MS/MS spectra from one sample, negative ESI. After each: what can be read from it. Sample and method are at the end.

{"id": 1, "selected_ion_mz": 188.9863, "charge": "1-", "ce": 35, "mz": [79.9569, 107.0497, 109.0289, 188.9859], "int": [12.2, 2.7, 100.0, 3.4], "ann": ["", "", "C6H5O2- (SO3 lost)", "C6H5O5S- precursor"]}
C6H5O5S-; most likely C6H6O5S as [M-H]-. No structure assigned. Estimated probability 0.98. Eluted at 66 s.
Ranked candidates for C6H6O5S [M-H]-: 0.45 Pyrocatechol sulfate, O=S(=O)(O)Oc1ccccc1O | 0.05 Quinol sulfate, O=S(=O)(O)Oc1ccc(O)cc1 | 0.03 2,6-dioxocyclohex-3-ene-1-sulfonic acid, O=C1C=CCC(=O)C1S(=O)(=O)O | 0.47 not listed

{"id": 2, "selected_ion_mz": 359.2076, "charge": "1-", "ce": 35, "mz": [57.0342, 59.0135, 65.0029, 67.0186, 68.9955, 75.0085, 79.9571, 83.0135, 99.0812, 101.0964, 111.0083, 112.9875, 125.0605, 136.9875, 143.1072, 151.1123, 167.1072, 185.0732, 185.1177, 195.1020, 213.1125, 215.0915, 239.0918, 267.1141], "int": [2.3, 4.0, 15.3, 2.8, 5.3, 4.0, 3.3, 6.5, 3.1, 2.3, 86.6, 15.3, 2.4, 11.4, 100.0, 3.4, 15.8, 2.0, 23.7, 5.3, 39.3, 15.3, 28.7, 6.8], "ann": ["", "", "C4HO-", "", "", "C2H3O3-", "", "C4H3O2-", "", "", "C5H3O3-", "C4HO4-", "", "", "C8H15O2-", "", "C10H15O2-", "", "C10H17O3-", "C11H15O3-", "C11H17O4-", "C10H15O5-", "", ""]}
C18H31O7-; most likely C18H32O7 as [M-H]-. No structure assigned. Class: Carboxylic acids and derivatives. Estimated probability 1.00. Eluted at 67 s.
Ranked candidates for C18H32O7 [M-H]-: 0.57 CCCCCCOC(=O)CC(O)(CC(=O)OCCCCCC)C(=O)O | 0.06 5-hexoxy-3-hexoxycarbonyl-3-hydroxy-5-oxopentanoic acid, CCCCCCOC(=O)CC(O)(CC(=O)O)C(=O)OCCCCCC | 0.37 not listed

{"id": 3, "selected_ion_mz": 391.2856, "charge": "1-", "ce": 35, "mz": [57.0343, 59.0134, 61.0177, 96.9597, 106.0552, 115.9467, 131.1386, 255.2314, 321.1841, 325.1442, 329.2842, 338.7217, 347.2938, 391.2842], "int": [11.3, 68.0, 8.5, 14.1, 8.0, 7.6, 7.6, 18.1, 8.2, 8.5, 12.8, 8.3, 57.6, 100.0], "ann": ["C3H5O-", "C2H3O2-", "", "", "", "", "", "C16H31O2-", "", "", "C23H37O- (CH2O3 lost)", "", "C23H39O2- (CO2 lost)", "C24H39O4- precursor"]}
Composition C24H39O4-; not identified further. Estimated probability 1.00. Eluted at 64 s.

{"id": 4, "selected_ion_mz": 309.2072, "charge": "1-", "ce": 35, "mz": [57.0342, 59.0135, 71.0501, 79.9571, 89.0820, 89.9766, 95.0496, 96.8605, 96.9596, 99.0085, 152.0835, 162.1044, 209.1539, 247.2052, 265.2163, 291.1958, 309.2062], "int": [25.1, 21.0, 22.1, 24.1, 21.7, 19.6, 17.1, 23.3, 24.4, 26.9, 55.9, 25.8, 31.1, 58.3, 46.9, 51.1, 100.0], "ann": ["C3H5O-", "C2H3O2-", "C4H7O-", "", "", "", "C6H7O-", "", "", "C4H3O3-", "C9H12O2-•", "C11H14O-•", "C13H21O2-", "C17H27O- (CH2O3 lost)", "C17H29O2- (CO2 lost)", "C18H27O3- (H2O lost)", "C18H29O4- precursor"]}
C18H29O4-; most likely C18H30O4 as [M-H]-. No structure assigned. Estimated probability 0.95. Eluted at 69 s.

{"id": 5, "selected_ion_mz": 271.2279, "charge": "1-", "ce": 35, "mz": [59.0134, 62.9454, 225.2215, 245.2783, 271.2268], "int": [40.6, 7.3, 100.0, 8.6, 93.1], "ann": ["C2H3O2-", "", "C15H29O- (CH2O2 lost)", "", "C16H31O3- precursor"]}
Composition C16H31O3-; not identified further. Class: Fatty Acyls. Estimated probability 1.00. Eluted at 69 s.

{"id": 6, "selected_ion_mz": 293.1394, "charge": "1-", "ce": 35, "mz": [59.0134, 106.0419, 127.0758, 165.0550, 220.1459, 221.1537, 236.1045], "int": [2.7, 51.9, 2.7, 100.0, 3.4, 7.6, 3.7], "ann": ["", "C7H6O-•", "", "C9H9O3-", "", "C14H21O2- (C2O3 lost)", ""]}
C16H21O5-; most likely C16H22O5 as [M-H]-. No structure assigned. Class: Benzene and substituted derivatives. Estimated probability 0.90. Eluted at 66 s.

{"id": 7, "selected_ion_mz": 89.0244, "charge": "1-", "ce": 35, "mz": [41.0029, 43.0185, 71.0135, 89.0240], "int": [25.7, 100.0, 2.8, 51.8], "ann": ["C2HO- (CH4O2 lost)", "C2H3O- (CH2O2 lost)", "", "C3H5O3- precursor"]}
Composition C3H5O3-; not identified further. Estimated probability 1.00. Eluted at 69 s.

{"id": 8, "selected_ion_mz": 293.1758, "charge": "1-", "ce": 35, "mz": [59.0134, 106.0419, 107.0496, 127.0758, 134.0605, 165.0550, 193.1592, 198.0222, 220.1459, 221.1539, 236.1044], "int": [3.3, 47.2, 2.3, 2.2, 3.9, 100.0, 2.0, 2.4, 4.2, 8.7, 4.1], "ann": ["", "C7H6O-•", "", "", "", "C9H9O3-", "", "", "", "C14H21O2- (C3H4O2 lost)", ""]}
Composition C17H25O4-; not identified further. Estimated probability 1.00. Eluted at 69 s.

{"id": 9, "selected_ion_mz": 165.0556, "charge": "1-", "ce": 35, "mz": [74.9903, 106.0419, 149.0090, 165.0550], "int": [2.4, 100.0, 2.1, 15.3], "ann": ["", "C7H6O-•", "", "C9H9O3- precursor"]}
Composition C9H9O3-; not identified further. Estimated probability 1.00. Eluted at 66 s.

{"id": 10, "selected_ion_mz": 163.1129, "charge": "1-", "ce": 35, "mz": [41.0423, 41.9982, 71.0134, 93.0706, 118.9921, 119.0860, 148.0887, 155.9389, 163.1122], "int": [1.4, 1.2, 1.2, 1.1, 6.1, 8.2, 13.2, 1.1, 100.0], "ann": ["", "", "", "C7H9- (C4H6O lost)", "", "C9H11- (C2H4O lost)", "C10H12O-•", "", "C11H15O- precursor"]}
C11H15O-; most likely C11H16O as [M-H]-. No structure assigned. Estimated probability 0.98. Eluted at 67 s.

{"id": 11, "selected_ion_mz": 293.1758, "charge": "1-", "ce": 35, "mz": [59.0134, 71.0134, 106.0419, 107.0497, 127.0760, 165.0550, 192.1150, 220.1460, 221.1538, 236.1046], "int": [7.5, 5.3, 52.6, 2.3, 2.4, 100.0, 3.3, 14.6, 28.7, 12.5], "ann": ["C2H3O2-", "C3H3O2-", "C7H6O-•", "", "", "C9H9O3-", "", "C14H20O2-•", "C14H21O2- (C3H4O2 lost)", "C13H16O4-•"]}
Composition C17H25O4-; not identified further. Estimated probability 1.00. Eluted at 64 s.

{"id": 12, "selected_ion_mz": 144.0455, "charge": "1-", "ce": 35, "mz": [41.0029, 41.9982, 61.9880, 65.9981, 66.0818, 115.0422, 115.0468, 116.0500, 117.0342, 126.0344, 142.0293, 144.0448], "int": [2.1, 1.2, 1.9, 3.3, 1.0, 2.0, 1.0, 7.1, 1.5, 4.8, 1.4, 100.0], "ann": ["C2HO-", "", "", "C3NO- (C6H6 lost)", "", "C8H5N-•", "", "C8H6N- (CO lost)", "C8H5O- (HCN lost)", "", "", "C9H6NO- precursor"]}
[M-H]- of C9H7NO. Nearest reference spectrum Indole-3-carboxaldehyde, O=Cc1c[nH]c2ccccc12; the fit is partial, so an isomer is as likely. (Organoheterocyclic compounds > Indoles and derivatives). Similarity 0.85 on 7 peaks. Eluted at 68 s.

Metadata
Sample origin: Homo sapiens
MS platform: Thermo Orbitrap Fusion Lumos Tribrid
Study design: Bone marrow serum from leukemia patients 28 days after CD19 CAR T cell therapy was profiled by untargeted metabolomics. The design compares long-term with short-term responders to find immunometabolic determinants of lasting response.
Run details: method: HILIC negative; material: bone marrow serum; treatment: CD19 CAR T cell therapy; clinical group: leukemia, long-term responder to CD19 CAR T therapy; time: day 28 after CAR T infusion
Project: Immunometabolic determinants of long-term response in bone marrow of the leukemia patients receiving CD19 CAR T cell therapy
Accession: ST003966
